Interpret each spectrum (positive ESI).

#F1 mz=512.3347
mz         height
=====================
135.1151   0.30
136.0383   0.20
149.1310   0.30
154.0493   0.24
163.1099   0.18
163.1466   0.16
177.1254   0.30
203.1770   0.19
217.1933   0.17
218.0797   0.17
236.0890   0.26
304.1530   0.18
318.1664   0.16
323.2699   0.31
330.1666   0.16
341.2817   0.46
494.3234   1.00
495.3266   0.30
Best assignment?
Ion C31H46NO5+, likely [M+H]+ of C31H45NO5; structure open. Class: Steroids and steroid derivatives. Observed at 607 s.
Chance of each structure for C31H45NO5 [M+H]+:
- CC(CCC(=O)Nc1ccc(O)c(C(=O)O)c1)C1CCC2C3CCC4CC(O)CCC4(C)C3CCC12C (in silico), p=20%
- CC(CCC(=O)Nc1ccc(O)c(C(=O)O)c1)C1CCC2C3C(O)CC4CCCCC4(C)C3CCC12C, p=5%
- something else, p=75%
Fragment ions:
- 135.1151 C10H15+
- 136.0383 C7H6NO2+
- 149.1310 C11H17+
- 154.0493 C7H8NO3+
- 163.1099 C11H15O+
- 163.1466 C12H19+
- 177.1254 C12H17O+
- 203.1770 C15H23+
- 217.1933 C16H25+
- 218.0797 C12H12NO3+
- 236.0890 C12H14NO4+
- 304.1530 C17H22NO4+
- 318.1664 C18H24NO4+
- 323.2699 C24H35+
- 330.1666 C19H24NO4+
- 341.2817 C24H37O+
- 494.3234 C31H44NO4+

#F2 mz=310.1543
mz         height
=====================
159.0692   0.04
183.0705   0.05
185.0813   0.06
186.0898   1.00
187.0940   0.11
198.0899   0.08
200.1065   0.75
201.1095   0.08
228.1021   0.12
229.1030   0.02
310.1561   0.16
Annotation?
Ion C18H20N3O2+, likely [M+H]+ of C18H19N3O2; structure open. Class: Indoles and derivatives. Observed at 186 s.
Chance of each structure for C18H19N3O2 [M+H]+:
- Cc1nccn1CC1CCc2c(c3cccc(O)c3n2C)C1=O, p=27%
- Cc1nccn1CC1CCc2c(c3ccc(O)cc3n2C)C1=O, p=13%
- Cc1nccn1CC1CCc2c(c3cc(O)ccc3n2C)C1=O, p=10%
- something else, p=50%
Fragment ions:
- 186.0898 C12H12NO+
- 198.0899 C13H12NO+
- 200.1065 C13H14NO+
- 228.1021 C14H14NO2+
- 310.1561 C18H20N3O2+ precursor

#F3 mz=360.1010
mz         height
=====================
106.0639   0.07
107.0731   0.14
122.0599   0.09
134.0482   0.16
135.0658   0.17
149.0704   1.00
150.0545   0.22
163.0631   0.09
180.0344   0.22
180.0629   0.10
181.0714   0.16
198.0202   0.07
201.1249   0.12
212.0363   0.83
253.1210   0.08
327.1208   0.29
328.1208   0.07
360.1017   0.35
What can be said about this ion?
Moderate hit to Omeprazole sulfide 5-carboxylic acid, COc1ccc2[nH]c(SCc3ncc(C(=O)O)c(OC)c3C)nc2c1; C17H17N3O4S as [M+H]+. The formula is firmer than the structure. Observed at 214 s.
Fragment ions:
- 106.0639 C7H8N+
- 122.0599 C7H8NO+
- 135.0658 C5H11O4+
- 149.0704 C8H9N2O+
- 150.0545 C8H8NO2+
- 212.0363 C9H10NO3S+
- 360.1017 C17H18N3O4S+ precursor

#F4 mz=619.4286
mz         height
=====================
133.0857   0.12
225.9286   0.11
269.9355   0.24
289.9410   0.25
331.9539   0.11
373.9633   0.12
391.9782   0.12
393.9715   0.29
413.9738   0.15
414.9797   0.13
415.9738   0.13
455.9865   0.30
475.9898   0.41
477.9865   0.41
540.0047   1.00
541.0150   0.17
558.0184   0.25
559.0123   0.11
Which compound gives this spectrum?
No confident match or formula. Observed at 657 s.

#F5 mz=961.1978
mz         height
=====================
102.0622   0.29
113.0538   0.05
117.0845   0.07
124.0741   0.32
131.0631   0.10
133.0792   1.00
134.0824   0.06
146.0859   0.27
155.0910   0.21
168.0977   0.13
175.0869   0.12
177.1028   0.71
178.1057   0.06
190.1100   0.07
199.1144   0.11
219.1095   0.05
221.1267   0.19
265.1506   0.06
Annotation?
Not annotated. Observed at 377 s.

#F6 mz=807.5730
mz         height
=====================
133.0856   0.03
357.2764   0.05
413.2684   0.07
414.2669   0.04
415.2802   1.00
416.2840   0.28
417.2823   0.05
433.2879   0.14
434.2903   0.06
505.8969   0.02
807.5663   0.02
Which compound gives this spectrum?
Ion formula C48H80NaO8+; adduct and structure open. Class: Steroids and steroid derivatives. Observed at 501 s.
Fragment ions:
- 413.2684 C26H37O4+
- 807.5663 C48H80NaO8+ precursor

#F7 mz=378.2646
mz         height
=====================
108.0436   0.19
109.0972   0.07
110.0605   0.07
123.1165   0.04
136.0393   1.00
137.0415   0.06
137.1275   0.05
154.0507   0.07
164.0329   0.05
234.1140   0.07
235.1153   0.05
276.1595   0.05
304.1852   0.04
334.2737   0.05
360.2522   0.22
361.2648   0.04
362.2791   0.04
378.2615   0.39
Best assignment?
Ion C22H36NO4+, likely [M+H]+ of C22H35NO4; structure open. Class: Benzene and substituted derivatives. Observed at 690 s.
Chance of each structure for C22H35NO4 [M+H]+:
- CCCCCCCCCCCCCCC(=O)Nc1ccc(O)c(C(=O)O)c1 (in silico), p=15%
- something else, p=85%
Fragment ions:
- 108.0436 C6H6NO+
- 110.0605 C6H8NO+
- 136.0393 C7H6NO2+
- 164.0329 C8H6NO3+
- 276.1595 C16H22NO3+
- 334.2737 C21H36NO2+
- 360.2522 C22H34NO3+
- 378.2615 C22H36NO4+ precursor

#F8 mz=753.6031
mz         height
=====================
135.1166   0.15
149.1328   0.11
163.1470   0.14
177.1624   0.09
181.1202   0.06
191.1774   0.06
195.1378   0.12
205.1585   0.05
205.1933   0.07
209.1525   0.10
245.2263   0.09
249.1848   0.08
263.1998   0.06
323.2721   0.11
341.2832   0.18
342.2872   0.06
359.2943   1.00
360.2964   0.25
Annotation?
Ion formula C48H81O6+; adduct and structure open. Class: Steroids and steroid derivatives. Observed at 595 s.
Fragment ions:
- 135.1166 C10H15+
- 149.1328 C11H17+
- 163.1470 C12H19+
- 177.1624 C13H21+
- 181.1202 C11H17O2+
- 191.1774 C14H23+
- 195.1378 C12H19O2+
- 205.1585 C14H21O+
- 205.1933 C15H25+
- 209.1525 C13H21O2+
- 245.2263 C18H29+
- 249.1848 C16H25O2+
- 263.1998 C17H27O2+
- 323.2721 C24H35+
- 341.2832 C24H37O+
- 359.2943 C24H39O2+

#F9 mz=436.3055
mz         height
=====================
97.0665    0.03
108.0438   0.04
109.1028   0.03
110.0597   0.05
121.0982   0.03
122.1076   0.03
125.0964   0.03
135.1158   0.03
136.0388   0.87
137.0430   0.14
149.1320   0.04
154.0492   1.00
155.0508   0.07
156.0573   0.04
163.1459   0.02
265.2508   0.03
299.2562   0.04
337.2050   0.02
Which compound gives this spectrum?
Ion C25H42NO5+, likely [M+H]+ of C25H41NO5; structure open. Class: Benzene and substituted derivatives. Observed at 506 s.
Fragment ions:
- 108.0438 C6H6NO+
- 110.0597 C6H8NO+
- 136.0388 C7H6NO2+
- 149.1320 C11H17+
- 154.0492 C7H8NO3+

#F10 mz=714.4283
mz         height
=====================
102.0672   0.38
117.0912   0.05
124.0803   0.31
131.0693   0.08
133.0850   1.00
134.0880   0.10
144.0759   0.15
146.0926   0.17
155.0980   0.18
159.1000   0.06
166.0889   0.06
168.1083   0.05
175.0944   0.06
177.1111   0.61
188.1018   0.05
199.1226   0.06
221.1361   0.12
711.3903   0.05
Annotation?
Unassigned. Observed at 326 s.

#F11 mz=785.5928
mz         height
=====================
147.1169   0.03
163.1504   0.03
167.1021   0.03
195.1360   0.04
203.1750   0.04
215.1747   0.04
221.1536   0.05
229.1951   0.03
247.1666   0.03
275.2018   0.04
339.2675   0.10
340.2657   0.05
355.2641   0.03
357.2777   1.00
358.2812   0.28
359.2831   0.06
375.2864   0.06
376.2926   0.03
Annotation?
Ion formula C48H81O8+; adduct and structure open. Class: Steroids and steroid derivatives. Observed at 501 s.
Chance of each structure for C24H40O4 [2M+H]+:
- ChenoDeoxyCholic acid, CC(CCC(=O)O)C1CCC2C3C(O)CC4CC(O)CCC4(C)C3CCC12C, p=30%
- Hyodeoxycholic acid, CC(CCC(=O)O)C1CCC2C3CC(O)C4CC(O)CCC4(C)C3CCC12C, p=6%
- something else, p=64%
Fragment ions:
- 221.1536 C14H21O2+
- 339.2675 C24H35O+
- 357.2777 C24H37O2+
- 375.2864 C24H39O3+

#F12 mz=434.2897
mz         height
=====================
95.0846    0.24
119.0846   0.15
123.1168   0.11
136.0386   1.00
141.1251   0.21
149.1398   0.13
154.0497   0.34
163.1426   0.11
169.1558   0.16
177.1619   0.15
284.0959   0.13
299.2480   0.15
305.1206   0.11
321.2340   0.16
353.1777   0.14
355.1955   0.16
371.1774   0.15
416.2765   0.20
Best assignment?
Ion formula C25H40NO5+; adduct and structure open. Observed at 640 s.
Fragment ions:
- 95.0846 C7H11+
- 119.0846 C9H11+
- 123.1168 C9H15+
- 154.0497 C7H8NO3+
- 177.1619 C13H21+
- 416.2765 C25H38NO4+

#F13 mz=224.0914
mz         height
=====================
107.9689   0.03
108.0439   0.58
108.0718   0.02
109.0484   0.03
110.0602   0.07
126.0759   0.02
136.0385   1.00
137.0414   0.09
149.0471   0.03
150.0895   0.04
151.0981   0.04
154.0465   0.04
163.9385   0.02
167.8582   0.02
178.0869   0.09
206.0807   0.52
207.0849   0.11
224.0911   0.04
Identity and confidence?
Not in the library, but it fragments like N-Acetyl Mesalazine (CC(=O)Nc1ccc(O)c(C(=O)O)c1) offset by +28.0313 = +C2H4. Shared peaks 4, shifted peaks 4. So [M+H]+ of C11H13NO4. Treat the relationship as a lead only. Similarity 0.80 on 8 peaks. Observed at 242 s.
Fragment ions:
- 108.0439 C6H6NO+
- 136.0385 C7H6NO2+
- 178.0869 C10H12NO2+
- 206.0807 C11H12NO3+
- 224.0911 C11H14NO4+ precursor

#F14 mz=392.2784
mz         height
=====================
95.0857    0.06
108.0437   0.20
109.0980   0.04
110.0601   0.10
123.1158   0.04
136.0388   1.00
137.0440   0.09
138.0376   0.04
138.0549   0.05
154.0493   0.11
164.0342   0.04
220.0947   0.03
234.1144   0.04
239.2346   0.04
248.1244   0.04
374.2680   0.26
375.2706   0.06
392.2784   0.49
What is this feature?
Ion formula C23H38NO4+; adduct and structure open. Class: Benzene and substituted derivatives. Observed at 729 s.
Fragment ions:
- 95.0857 C7H11+
- 108.0437 C6H6NO+
- 110.0601 C6H8NO+
- 123.1158 C9H15+
- 136.0388 C7H6NO2+
- 138.0549 C7H8NO2+
- 154.0493 C7H8NO3+
- 164.0342 C8H6NO3+
- 374.2680 C23H36NO3+
- 392.2784 C23H38NO4+ precursor

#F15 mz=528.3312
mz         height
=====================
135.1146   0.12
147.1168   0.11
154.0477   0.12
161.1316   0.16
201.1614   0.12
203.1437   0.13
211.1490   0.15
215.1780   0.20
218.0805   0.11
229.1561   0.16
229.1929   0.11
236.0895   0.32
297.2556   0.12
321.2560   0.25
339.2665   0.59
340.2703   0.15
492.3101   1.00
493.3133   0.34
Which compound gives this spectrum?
Ion C31H46NO6+, likely [M+H]+ of C31H45NO6; structure open. Observed at 523 s.
Chance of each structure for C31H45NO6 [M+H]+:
- CC(CCC(=O)Nc1ccc(O)c(C(=O)O)c1)C1CCC2C3CCC4CC(O)CCC4(C)C3CC(O)C12C (in silico), p=18%
- CC(CCC(=O)Nc1ccc(O)c(C(=O)O)c1)C1CCC2C3C(O)CC4CC(O)CCC4(C)C3CCC12C, p=6%
- something else, p=76%
Fragment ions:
- 147.1168 C11H15+
- 161.1316 C12H17+
- 201.1614 C15H21+
- 203.1437 C14H19O+
- 215.1780 C16H23+
- 218.0805 C12H12NO3+
- 229.1561 C16H21O+
- 229.1929 C17H25+
- 236.0895 C12H14NO4+
- 297.2556 C22H33+
- 321.2560 C24H33+
- 339.2665 C24H35O+
- 492.3101 C31H42NO4+

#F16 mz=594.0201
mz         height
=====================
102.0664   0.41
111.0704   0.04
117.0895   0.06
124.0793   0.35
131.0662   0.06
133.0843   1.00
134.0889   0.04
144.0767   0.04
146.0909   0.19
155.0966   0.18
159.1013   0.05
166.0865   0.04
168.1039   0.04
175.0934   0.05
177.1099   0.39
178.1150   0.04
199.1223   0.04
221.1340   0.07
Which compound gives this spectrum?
Unknown. Observed at 345 s.

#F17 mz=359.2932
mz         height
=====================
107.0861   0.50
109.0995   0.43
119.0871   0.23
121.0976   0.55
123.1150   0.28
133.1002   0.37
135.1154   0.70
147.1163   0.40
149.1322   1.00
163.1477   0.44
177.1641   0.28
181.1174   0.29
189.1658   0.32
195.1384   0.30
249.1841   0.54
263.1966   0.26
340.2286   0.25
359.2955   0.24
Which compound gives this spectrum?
Ion formula C24H39O2+; adduct and structure open. Observed at 583 s.
Fragment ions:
- 107.0861 C8H11+
- 109.0995 C8H13+
- 123.1150 C9H15+
- 133.1002 C10H13+
- 135.1154 C10H15+
- 147.1163 C11H15+
- 149.1322 C11H17+
- 163.1477 C12H19+
- 177.1641 C13H21+
- 195.1384 C12H19O2+
- 249.1841 C16H25O2+
- 359.2955 C24H39O2+ precursor

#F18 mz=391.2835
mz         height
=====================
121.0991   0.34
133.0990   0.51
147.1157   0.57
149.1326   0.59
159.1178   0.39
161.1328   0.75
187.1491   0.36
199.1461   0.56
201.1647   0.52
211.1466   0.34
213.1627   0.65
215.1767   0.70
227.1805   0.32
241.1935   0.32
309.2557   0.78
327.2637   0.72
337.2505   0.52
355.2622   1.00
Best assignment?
C24H38O4, seen as [M+H]+. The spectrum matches 12-Ketolithocholic acid, CC(CCC(=O)O)C1CCC2C3CCC4CC(O)CCC4(C)C3CC(=O)C12C (MSI level 2). Observed at 450 s.
Fragment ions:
- 147.1157 C11H15+
- 149.1326 C11H17+
- 161.1328 C12H17+
- 199.1461 C15H19+
- 211.1466 C16H19+
- 213.1627 C16H21+
- 215.1767 C16H23+
- 309.2557 C23H33+
- 337.2505 C24H33O+
- 355.2622 C24H35O2+

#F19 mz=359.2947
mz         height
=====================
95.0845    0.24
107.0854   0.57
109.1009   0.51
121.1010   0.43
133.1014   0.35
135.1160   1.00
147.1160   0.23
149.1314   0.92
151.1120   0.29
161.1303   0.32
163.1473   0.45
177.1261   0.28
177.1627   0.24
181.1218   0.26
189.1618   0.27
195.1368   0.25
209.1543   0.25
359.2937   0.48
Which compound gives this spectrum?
Ion formula C24H39O2+; adduct and structure open. Class: Steroids and steroid derivatives. Observed at 594 s.
Fragment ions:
- 95.0845 C7H11+
- 107.0854 C8H11+
- 109.1009 C8H13+
- 121.1010 C9H13+
- 133.1014 C10H13+
- 135.1160 C10H15+
- 147.1160 C11H15+
- 149.1314 C11H17+
- 151.1120 C10H15O+
- 163.1473 C12H19+
- 177.1261 C12H17O+
- 177.1627 C13H21+
- 181.1218 C11H17O2+
- 189.1618 C14H21+
- 195.1368 C12H19O2+
- 209.1543 C13H21O2+
- 359.2937 C24H39O2+ precursor

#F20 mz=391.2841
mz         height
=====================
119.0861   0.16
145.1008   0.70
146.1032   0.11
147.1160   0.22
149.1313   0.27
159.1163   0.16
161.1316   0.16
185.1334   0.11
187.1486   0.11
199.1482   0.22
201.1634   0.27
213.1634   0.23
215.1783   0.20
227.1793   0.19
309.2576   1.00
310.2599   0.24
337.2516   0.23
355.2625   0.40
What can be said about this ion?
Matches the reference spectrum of 12-Ketolithocholic acid. Formula C24H38O4, ion [M+H]+, structure C12(C)CCC(O)CC1CCC1C2CC(=O)C2(C)C(C(C)CCC(=O)O)CCC12. Observed at 469 s.
Fragment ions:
- 119.0861 C9H11+
- 145.1008 C11H13+
- 147.1160 C11H15+
- 149.1313 C11H17+
- 159.1163 C12H15+
- 161.1316 C12H17+
- 187.1486 C14H19+
- 199.1482 C15H19+
- 201.1634 C15H21+
- 213.1634 C16H21+
- 215.1783 C16H23+
- 227.1793 C17H23+
- 309.2576 C23H33+
- 337.2516 C24H33O+
- 355.2625 C24H35O2+

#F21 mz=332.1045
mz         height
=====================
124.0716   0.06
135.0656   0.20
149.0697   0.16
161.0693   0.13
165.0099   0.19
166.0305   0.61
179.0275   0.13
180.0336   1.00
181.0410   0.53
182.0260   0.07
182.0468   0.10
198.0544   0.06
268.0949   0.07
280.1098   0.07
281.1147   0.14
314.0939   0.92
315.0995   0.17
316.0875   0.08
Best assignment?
Ion C16H18N3O3S+, likely [M+H]+ of C16H17N3O3S; structure open. Class: Benzimidazoles. Observed at 183 s.
Chance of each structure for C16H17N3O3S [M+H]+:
- COc1ccc2nc(SCc3[nH]cc(C)c(=O)c3CO)[nH]c2c1 (in silico), p=16%
- COc1ccc2nc(S(=O)Cc3[nH]cc(C)c(=O)c3C)[nH]c2c1, p=5%
- something else, p=79%
Fragment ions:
- 149.0697 C8H9N2O+
- 161.0693 C9H9N2O+
- 165.0099 C7H5N2OS+
- 166.0305 C8H8NOS+
- 179.0275 C8H7N2OS+
- 181.0410 C8H9N2OS+
- 182.0260 C8H8NO2S+
- 198.0544 C12H8NO2+
- 268.0949 C16H14NO3+
- 314.0939 C16H16N3O2S+

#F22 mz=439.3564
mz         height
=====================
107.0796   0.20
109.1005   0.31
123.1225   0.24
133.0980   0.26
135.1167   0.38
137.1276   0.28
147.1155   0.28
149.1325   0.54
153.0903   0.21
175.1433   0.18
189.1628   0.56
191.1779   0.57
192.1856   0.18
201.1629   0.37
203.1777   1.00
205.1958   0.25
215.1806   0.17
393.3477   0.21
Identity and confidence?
Ion formula C30H47O2+; adduct and structure open. Class: Prenol lipids. Observed at 685 s.
Fragment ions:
- 109.1005 C8H13+
- 135.1167 C10H15+
- 147.1155 C11H15+
- 149.1325 C11H17+
- 153.0903 C9H13O2+
- 189.1628 C14H21+
- 191.1779 C14H23+
- 201.1629 C15H21+
- 203.1777 C15H23+
- 205.1958 C15H25+
- 393.3477 C29H45+

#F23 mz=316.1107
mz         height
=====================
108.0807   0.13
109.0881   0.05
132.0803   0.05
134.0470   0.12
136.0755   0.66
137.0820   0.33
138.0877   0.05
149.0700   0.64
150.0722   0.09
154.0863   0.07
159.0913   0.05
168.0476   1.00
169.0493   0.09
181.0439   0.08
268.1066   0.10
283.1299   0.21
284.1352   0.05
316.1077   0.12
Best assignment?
C16H17N3O2S, seen as [M+H]+. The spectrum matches Omeprazole 4-desmethylthioether, COc1ccc2[nH]c(SCc3[nH]cc(C)c(=O)c3C)nc2c1 (MSI level 2). (Organoheterocyclic compounds > Benzimidazoles). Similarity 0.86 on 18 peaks. Observed at 220 s.
Fragment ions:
- 108.0807 C7H10N+
- 136.0755 C8H10NO+ from *Cc1[nH]cc(C)c(=O)c1C
- 149.0700 C8H9N2O+ from *c1nc2cc(OC)ccc2[nH]1
- 168.0476 C8H10NOS+ from *SCc1[nH]cc(C)c(=O)c1C
- 268.1066 C15H14N3O2+
- 316.1077 C16H18N3O2S+ precursor

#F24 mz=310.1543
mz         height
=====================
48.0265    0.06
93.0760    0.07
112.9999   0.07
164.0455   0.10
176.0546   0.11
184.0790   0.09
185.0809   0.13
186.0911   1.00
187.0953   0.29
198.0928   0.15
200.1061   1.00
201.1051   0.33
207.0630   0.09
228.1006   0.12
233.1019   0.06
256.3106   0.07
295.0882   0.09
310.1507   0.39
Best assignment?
Ion C18H20N3O2+, likely [M+H]+ of C18H19N3O2; structure open. Class: Indoles and derivatives. Observed at 178 s.
Chance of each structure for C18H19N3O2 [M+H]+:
- Cc1nccn1CC1CCc2c(c3cccc(O)c3n2C)C1=O, p=22%
- Cc1nccn1CC1CCc2c(c3ccc(O)cc3n2C)C1=O, p=17%
- Cc1nccn1CC1CCc2c(c3cc(O)ccc3n2C)C1=O, p=17%
- something else, p=44%
Fragment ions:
- 164.0455 C7H6N3O2+
- 186.0911 C12H12NO+
- 200.1061 C13H14NO+
- 228.1006 C14H14NO2+
- 310.1507 C18H20N3O2+ precursor

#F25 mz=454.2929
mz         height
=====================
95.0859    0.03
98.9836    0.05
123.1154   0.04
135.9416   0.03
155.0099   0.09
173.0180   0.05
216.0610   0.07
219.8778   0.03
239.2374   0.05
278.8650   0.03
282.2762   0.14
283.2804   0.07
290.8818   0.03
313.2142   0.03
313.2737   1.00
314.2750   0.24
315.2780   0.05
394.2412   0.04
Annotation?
Level 3: LPE 16:0 | C21H44NO7P | [M+H]+. Observed at 544 s.
Fragment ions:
- 98.9836 H4O4P+
- 123.1154 C9H15+
- 155.0099 C3H8O5P+
- 216.0610 C5H15NO6P+
- 239.2374 C16H31O+
- 282.2762 C18H36NO+
- 313.2737 C19H37O3+

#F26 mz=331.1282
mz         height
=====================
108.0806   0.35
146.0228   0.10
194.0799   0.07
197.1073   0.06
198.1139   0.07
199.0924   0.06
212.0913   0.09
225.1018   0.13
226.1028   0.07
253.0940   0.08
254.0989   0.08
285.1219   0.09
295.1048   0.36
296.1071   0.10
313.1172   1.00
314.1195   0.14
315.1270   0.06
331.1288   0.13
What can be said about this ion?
Ion C17H19N2O5+, likely [M+H]+ of C17H18N2O5; structure open. Observed at 245 s.
Fragment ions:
- 108.0806 C7H10N+
- 194.0799 C10H12NO3+
- 197.1073 C13H13N2+
- 212.0913 C10H14NO4+
- 225.1018 C14H13N2O+
- 285.1219 C16H17N2O3+
- 295.1048 C17H15N2O3+
- 313.1172 C17H17N2O4+
- 331.1288 C17H19N2O5+ precursor

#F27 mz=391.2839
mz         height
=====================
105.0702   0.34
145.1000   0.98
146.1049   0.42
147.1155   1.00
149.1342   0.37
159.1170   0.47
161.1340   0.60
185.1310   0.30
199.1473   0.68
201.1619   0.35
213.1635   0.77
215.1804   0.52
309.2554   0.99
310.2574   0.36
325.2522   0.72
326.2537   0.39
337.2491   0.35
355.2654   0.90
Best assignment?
Ion formula C24H39O4+; adduct and structure open. Class: Steroids and steroid derivatives. Observed at 477 s.
Fragment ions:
- 105.0702 C8H9+
- 145.1000 C11H13+
- 147.1155 C11H15+
- 159.1170 C12H15+
- 185.1310 C14H17+
- 199.1473 C15H19+
- 201.1619 C15H21+
- 213.1635 C16H21+
- 309.2554 C23H33+
- 325.2522 C23H33O+
- 337.2491 C24H33O+

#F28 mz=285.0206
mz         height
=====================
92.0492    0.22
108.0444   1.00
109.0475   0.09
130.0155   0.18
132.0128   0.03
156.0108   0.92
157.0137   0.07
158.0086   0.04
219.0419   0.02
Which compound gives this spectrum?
Neutral formula C10H9ClN4O2S ([M+H]+); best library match Sulfachloropyridazine, SMILES Nc1ccc(S(=O)(=O)Nc2ccc(Cl)nn2)cc1. (Benzene and substituted derivatives). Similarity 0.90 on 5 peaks. Observed at 212 s.
Fragment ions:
- 92.0492 C6H6N+ from *c1ccc(N)cc1
- 108.0444 C6H6NO+
- 130.0155 C4H5ClN3+ from *Nc1ccc(Cl)nn1
- 156.0108 C6H6NO2S+ from *S(=O)(=O)c1ccc(N)cc1

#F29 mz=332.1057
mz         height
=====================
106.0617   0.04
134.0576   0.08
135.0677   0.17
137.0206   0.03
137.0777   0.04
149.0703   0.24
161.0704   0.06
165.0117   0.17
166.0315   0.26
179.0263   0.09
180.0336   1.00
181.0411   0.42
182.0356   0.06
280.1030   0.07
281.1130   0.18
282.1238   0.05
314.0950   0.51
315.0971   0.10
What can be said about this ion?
Ion C16H18N3O3S+, likely [M+H]+ of C16H17N3O3S; structure open. Observed at 185 s.
Chance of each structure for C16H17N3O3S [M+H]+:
- COc1ccc2nc(SCc3[nH]cc(C)c(=O)c3CO)[nH]c2c1 (in silico), p=16%
- COc1ccc2nc(S(=O)Cc3[nH]cc(C)c(=O)c3C)[nH]c2c1, p=5%
- something else, p=79%
Fragment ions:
- 149.0703 C8H9N2O+
- 161.0704 C9H9N2O+
- 165.0117 C7H5N2OS+
- 166.0315 C8H8NOS+
- 179.0263 C8H7N2OS+
- 181.0411 C8H9N2OS+
- 282.1238 C16H16N3O2+
- 314.0950 C16H16N3O2S+

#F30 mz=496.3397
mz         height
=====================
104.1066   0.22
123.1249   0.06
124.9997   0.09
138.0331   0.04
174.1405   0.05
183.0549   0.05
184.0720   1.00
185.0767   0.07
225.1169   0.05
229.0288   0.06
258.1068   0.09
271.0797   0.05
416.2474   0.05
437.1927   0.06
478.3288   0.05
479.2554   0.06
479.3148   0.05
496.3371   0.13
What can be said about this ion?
Lipid: LPC 16:0 (C24H50NO7P, [M+H]+). Observed at 547 s.
Fragment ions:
- 104.1066 C5H14NO+
- 124.9997 C2H6O4P+
- 184.0720 C5H15NO4P+
- 258.1068 C8H21NO6P+
- 478.3288 C24H49NO6P+
- 479.3148 C24H48O7P+
- 496.3371 C24H51NO7P+ precursor

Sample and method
Organisms in the study include: Homo sapiens, Rattus norvegicus
Mass spectrometer: maXis
Preparation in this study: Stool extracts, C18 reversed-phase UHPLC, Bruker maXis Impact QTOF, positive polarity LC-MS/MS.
This injection: material: stool; method: C18 RP-UHPLC, positive mode, Bruker maXis Impact
Data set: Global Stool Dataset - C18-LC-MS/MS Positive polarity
Tags: Stool
MassIVE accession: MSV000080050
